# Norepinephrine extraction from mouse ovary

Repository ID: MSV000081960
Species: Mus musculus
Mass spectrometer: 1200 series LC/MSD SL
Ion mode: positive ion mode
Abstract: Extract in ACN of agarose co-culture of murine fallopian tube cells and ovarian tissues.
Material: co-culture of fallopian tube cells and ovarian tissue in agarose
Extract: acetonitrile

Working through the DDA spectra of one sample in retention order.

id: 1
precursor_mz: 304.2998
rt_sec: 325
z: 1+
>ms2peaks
55.0539 / 4
57.0697 / 3
58.0643 / 60 C3H8N+
59.0685 / 5
65.0374 / 4 C5H5+
90.0921 / 5
91.0540 / 100 C7H7+
92.0581 / 5
93.0626 / 3
98.9601 / 4
120.0783 / 2
133.9319 / 4
184.8648 / 3
212.2373 / 44 C14H30N+ loss of C7H8
213.2386 / 8
287.1029 / 3
287.1389 / 2
304.2961 / 2 C21H38N+ (precursor)
Interpretation: [M]+ of C21H38N: Benzododecinium, CCCCCCCCCCCC[N+](C)(C)Cc1ccccc1, or an isomer much like it. Likely class: Benzene and substituted derivatives. Confidence 0.94.
Possible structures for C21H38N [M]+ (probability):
94% Benzododecinium, CCCCCCCCCCCC[N+](C)(C)Cc1ccccc1
6% none of these

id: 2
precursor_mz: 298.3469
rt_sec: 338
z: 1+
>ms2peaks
55.0531 / 2 C4H7+
57.0693 / 29 C4H9+
58.0645 / 15 C3H8N+
58.0723 / 8
71.0844 / 13 C5H11+
72.0882 / 5
85.0993 / 1
92.9656 / 2
100.9279 / 1
100.9554 / 1
117.9585 / 2
123.9692 / 1
125.9872 / 3
141.0001 / 2
156.1732 / 1
158.1899 / 33 C10H24N+
158.9722 / 2
159.1959 / 2
160.1939 / 1
160.9713 / 2
172.9915 / 2
184.2055 / 2 C12H26N+
186.0452 / 1
186.2209 / 23 C12H28N+
187.2227 / 2
199.9224 / 1
228.0948 / 1
255.8649 / 1
298.3472 / 100 C20H44N+ (precursor)
Interpretation: Ion formula C20H44N+; adduct and structure open. Likely class: Organonitrogen compounds. Confidence 1.00.

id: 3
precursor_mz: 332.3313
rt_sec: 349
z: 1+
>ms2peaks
58.0646 / 40 C3H8N+
59.0681 / 2
62.0205 / 3
72.0800 / 3
83.0871 / 3
88.0724 / 4
91.0538 / 100 C7H7+
92.0579 / 8
100.1116 / 4 C6H14N+
172.9060 / 3
232.8349 / 2
240.2682 / 40 C16H34N+ loss of C7H8
241.2709 / 6
251.8296 / 5
315.2003 / 4
332.3321 / 25 C23H42N+ (precursor)
Interpretation: [M]+ of C23H42N: Benzyl-dimethyl-tetradecylammonium, CCCCCCCCCCCCCC[N+](C)(C)Cc1ccccc1, or an isomer much like it. Likely class: Benzene and substituted derivatives. Confidence 0.95.
Possible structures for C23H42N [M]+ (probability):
95% Benzyl-dimethyl-tetradecylammonium, CCCCCCCCCCCCCC[N+](C)(C)Cc1ccccc1
5% none of these

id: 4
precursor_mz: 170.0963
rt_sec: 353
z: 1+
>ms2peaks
55.9336 / 5
65.0379 / 17 C5H5+
66.0455 / 6
72.9368 / 3
77.0379 / 3
87.9274 / 2
92.0491 / 21 C6H6N+ loss of C6H6
93.0569 / 100 C6H7N+•
94.0603 / 12
96.9611 / 5
112.9527 / 2
128.0618 / 4
152.0618 / 6
154.0724 / 2
155.0726 / 2
170.0941 / 5
Interpretation: Ion formula C12H12N+; adduct and structure open. Likely class: Benzene and substituted derivatives. Confidence 1.00.

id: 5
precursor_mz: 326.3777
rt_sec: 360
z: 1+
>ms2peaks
55.0535 / 6 C4H7+
57.0687 / 11 C4H9+
58.0620 / 2
59.9307 / 4
71.0857 / 3 C5H11+
77.0049 / 9
85.0455 / 3
95.0847 / 4
98.9627 / 1
113.0799 / 2
115.0574 / 2
118.0374 / 2
118.9970 / 1
127.8759 / 1
139.9881 / 2
181.1194 / 1
181.8652 / 1
184.2087 / 5
185.0223 / 1
185.2091 / 2
185.8680 / 1
186.2220 / 36 C12H28N+
187.2237 / 4
189.8672 / 4
193.1069 / 2
200.8863 / 2
217.8793 / 1
221.1289 / 1
224.8856 / 2
241.8453 / 2
245.8781 / 1
250.9086 / 2
292.8443 / 1
326.3778 / 100 C22H48N+ (precursor)
Interpretation: Ion formula C22H48N+; adduct and structure open. Likely class: Organonitrogen compounds. Confidence 0.97.
